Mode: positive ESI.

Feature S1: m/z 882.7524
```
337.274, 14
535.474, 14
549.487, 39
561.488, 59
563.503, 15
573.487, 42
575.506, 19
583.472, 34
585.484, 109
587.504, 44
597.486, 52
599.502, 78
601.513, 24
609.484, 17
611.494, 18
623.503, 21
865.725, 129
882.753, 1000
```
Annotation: Level 3: TG 53:6 | C56H96O6 | [M+NH4]+. RT = 10.0 min.
Annotated peaks: 337.274 C21H37O3+; 535.474 C34H63O4+; 549.487 C35H65O4+; 561.488 C36H65O4+; 563.503 C36H67O4+; 573.487 C37H65O4+; 575.506 C37H67O4+; 583.472 C38H63O4+; 587.504 C38H67O4+; 597.486 C39H65O4+; 599.502 C39H67O4+; 611.494 C39H65NO4+•; 623.503 C41H67O4+; 865.725 C56H97O6+; 882.753 C56H100NO6+ (precursor)

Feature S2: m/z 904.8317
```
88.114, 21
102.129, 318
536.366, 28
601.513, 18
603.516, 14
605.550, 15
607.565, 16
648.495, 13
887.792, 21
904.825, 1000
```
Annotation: Ion formula C57H110NO6+; adduct and structure open. Confidence 0.90. RT = 10.2 min.
Annotated peaks: 605.550 C39H73O4+; 607.565 C39H75O4+; 904.825 C57H110NO6+ (precursor)

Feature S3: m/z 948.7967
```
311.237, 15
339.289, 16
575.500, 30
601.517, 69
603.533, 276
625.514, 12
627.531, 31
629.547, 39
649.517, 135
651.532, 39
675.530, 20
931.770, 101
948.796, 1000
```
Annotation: The ion is best explained as C61H106NO6+. RT = 10.3 min.
Annotated peaks: 311.237 C22H31O+; 339.289 C21H39O3+; 601.517 C39H69O4+; 603.533 C39H71O4+; 649.517 C43H69O4+; 651.532 C43H71O4+; 948.796 C61H106NO6+ (precursor)

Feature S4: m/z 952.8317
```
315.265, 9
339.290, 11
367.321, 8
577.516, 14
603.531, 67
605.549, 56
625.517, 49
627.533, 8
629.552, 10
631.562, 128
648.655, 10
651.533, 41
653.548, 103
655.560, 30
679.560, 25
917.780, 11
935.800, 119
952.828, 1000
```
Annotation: Precursor ion composition C61H110NO6+; no structure assigned. RT = 10.6 min.
Annotated peaks: 339.290 C21H39O3+; 367.321 C23H43O3+; 605.549 C39H73O4+; 625.517 C41H69O4+; 627.533 C41H71O4+; 629.552 C41H73O4+; 651.533 C43H71O4+; 653.548 C43H73O4+; 952.828 C61H110NO6+ (precursor)

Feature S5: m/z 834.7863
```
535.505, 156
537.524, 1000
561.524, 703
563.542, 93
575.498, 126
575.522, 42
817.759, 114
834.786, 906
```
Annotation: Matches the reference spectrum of TG O-50:2: C53H100O5, ion [M+NH4]+. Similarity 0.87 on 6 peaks. RT = 10.8 min.
Annotated peaks: 537.524 C35H69O3+; 561.524 C37H69O3+; 563.542 C37H71O3+; 834.786 C53H104NO5+ (precursor)

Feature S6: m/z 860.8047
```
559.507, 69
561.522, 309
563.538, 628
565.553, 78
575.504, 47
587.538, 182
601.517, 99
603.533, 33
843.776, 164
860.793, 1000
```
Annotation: Tentative: TG O-52:3 (C55H102O5, [M+NH4]+). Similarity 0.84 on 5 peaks. RT = 10.8 min.
Annotated peaks: 561.522 C37H69O3+; 563.538 C37H71O3+; 575.504 C37H67O4+; 587.538 C39H71O3+

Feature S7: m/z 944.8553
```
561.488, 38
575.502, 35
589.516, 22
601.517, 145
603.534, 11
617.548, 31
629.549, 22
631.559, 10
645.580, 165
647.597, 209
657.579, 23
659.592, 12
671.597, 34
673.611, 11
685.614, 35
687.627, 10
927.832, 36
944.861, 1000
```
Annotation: Ion C60H114NO6+, likely [M+NH4]+ of C60H110O6; structure open. Confidence 0.98. RT = 11.0 min.
Annotated peaks: 561.488 C36H65O4+; 575.502 C37H67O4+; 601.517 C39H69O4+; 603.534 C39H71O4+; 617.548 C40H73O4+; 629.549 C41H73O4+; 645.580 C42H77O4+; 647.597 C42H79O4+; 671.597 C44H79O4+; 673.611 C44H81O4+; 685.614 C45H81O4+; 687.627 C45H83O4+; 944.861 C60H114NO6+ (precursor)

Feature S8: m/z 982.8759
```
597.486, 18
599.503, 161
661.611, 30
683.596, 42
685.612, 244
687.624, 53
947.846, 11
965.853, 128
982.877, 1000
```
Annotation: Level 3: TG 60:5 | C63H112O6 | [M+NH4]+. Sum composition; the individual chains are not resolved. RT = 11.0 min.
Annotated peaks: 597.486 C39H65O4+; 599.503 C39H67O4+; 661.611 C43H81O4+; 683.596 C45H79O4+; 685.612 C45H81O4+; 947.846 C63H111O5+; 965.853 C63H113O6+; 982.877 C63H116NO6+ (precursor)

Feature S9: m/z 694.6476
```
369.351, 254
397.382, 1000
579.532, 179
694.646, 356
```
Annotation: Ion formula C47H84NO2+; adduct and structure open. Confidence 1.00. RT = 11.1 min.
Annotated peaks: 369.351 C27H45+; 397.382 C29H49+; 694.646 C47H84NO2+ (precursor)

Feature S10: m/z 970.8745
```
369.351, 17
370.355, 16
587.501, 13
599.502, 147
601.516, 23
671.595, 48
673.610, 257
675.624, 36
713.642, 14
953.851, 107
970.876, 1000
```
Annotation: Lipid: TG 59:4 (C62H112O6, [M+NH4]+). Sum composition; the individual chains are not resolved. RT = 11.1 min.
Annotated peaks: 369.351 C27H45+; 599.502 C39H67O4+; 713.642 C47H85O4+; 953.851 C62H113O6+; 970.876 C62H116NO6+ (precursor)

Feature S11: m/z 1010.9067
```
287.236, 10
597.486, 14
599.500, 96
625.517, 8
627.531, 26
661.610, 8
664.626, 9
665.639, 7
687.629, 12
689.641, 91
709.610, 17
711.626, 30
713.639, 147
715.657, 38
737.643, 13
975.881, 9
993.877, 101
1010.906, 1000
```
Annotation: Precursor ion composition C65H120NO6+; no structure assigned. RT = 11.3 min.
Annotated peaks: 597.486 C39H65O4+; 625.517 C41H69O4+; 664.626 C42H82NO4+; 687.629 C45H83O4+; 711.626 C47H83O4+; 715.657 C47H87O4+; 737.643 C49H85O4+; 975.881 C65H115O5+; 1010.906 C65H120NO6+ (precursor)

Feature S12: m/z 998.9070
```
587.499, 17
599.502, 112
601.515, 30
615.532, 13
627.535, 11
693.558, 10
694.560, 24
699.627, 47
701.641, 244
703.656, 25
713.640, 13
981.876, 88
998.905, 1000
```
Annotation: Formula only (level 4): ion C64H120NO6+; adduct uncertain. RT = 11.3 min.
Annotated peaks: 599.502 C39H67O4+; 627.535 C41H71O4+; 699.627 C46H83O4+; 998.905 C64H120NO6+ (precursor)

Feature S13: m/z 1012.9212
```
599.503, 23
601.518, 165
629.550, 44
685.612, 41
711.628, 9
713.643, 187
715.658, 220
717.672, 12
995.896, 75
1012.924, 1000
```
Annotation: Ion formula C65H122NO6+; adduct and structure open. Confidence 1.00. RT = 11.4 min.
Annotated peaks: 599.503 C39H67O4+; 601.518 C39H69O4+; 629.550 C41H73O4+; 685.612 C45H81O4+; 711.628 C47H83O4+; 713.643 C47H85O4+; 715.658 C47H87O4+; 1012.924 C65H122NO6+ (precursor)

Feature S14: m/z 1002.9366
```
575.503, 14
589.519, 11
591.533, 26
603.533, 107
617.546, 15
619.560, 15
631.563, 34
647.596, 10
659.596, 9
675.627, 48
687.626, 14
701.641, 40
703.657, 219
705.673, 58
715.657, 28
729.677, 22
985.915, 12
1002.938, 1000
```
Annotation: Level 3: TG 61:2 | C64H120O6 | [M+NH4]+. RT = 11.8 min.
Annotated peaks: 575.503 C37H67O4+; 589.519 C38H69O4+; 591.533 C38H71O4+; 603.533 C39H71O4+; 647.596 C42H79O4+; 659.596 C43H79O4+; 675.627 C44H83O4+; 687.626 C45H83O4+; 703.657 C46H87O4+; 705.673 C46H89O4+; 715.657 C47H87O4+; 729.677 C48H89O4+; 985.915 C64H121O6+; 1002.938 C64H124NO6+ (precursor)

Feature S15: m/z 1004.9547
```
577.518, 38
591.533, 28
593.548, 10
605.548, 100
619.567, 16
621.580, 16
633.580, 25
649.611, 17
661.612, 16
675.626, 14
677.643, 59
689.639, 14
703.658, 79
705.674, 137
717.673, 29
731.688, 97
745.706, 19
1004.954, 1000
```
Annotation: Level 3: TG 61:1 | C64H122O6 | [M+NH4]+. RT = 12.1 min.
Annotated peaks: 577.518 C37H69O4+; 591.533 C38H71O4+; 593.548 C38H73O4+; 605.548 C39H73O4+; 619.567 C40H75O4+; 621.580 C40H77O4+; 633.580 C41H77O4+; 649.611 C42H81O4+; 661.612 C43H81O4+; 675.626 C44H83O4+; 677.643 C44H85O4+; 703.658 C46H87O4+; 705.674 C46H89O4+; 717.673 C47H89O4+; 731.688 C48H91O4+; 745.706 C49H93O4+; 1004.954 C64H126NO6+ (precursor)

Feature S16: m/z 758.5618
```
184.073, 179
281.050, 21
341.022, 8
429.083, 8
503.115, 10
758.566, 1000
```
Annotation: [M+H]+ of PC 34:2, C42H80NO8P. Confidence 0.94. RT = 15.7 min.
Annotated peaks: 184.073 C5H15NO4P+; 758.566 C42H81NO8P+ (precursor)

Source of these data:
Organism or sample type: Rattus norvegicus
Sample metadata: material: plasma; genotype: low capacity runner; time: 52 weeks of diet; treatment: ad libitum feeding; feeding state: Fed; method: reversed phase LC-QTOF
Project: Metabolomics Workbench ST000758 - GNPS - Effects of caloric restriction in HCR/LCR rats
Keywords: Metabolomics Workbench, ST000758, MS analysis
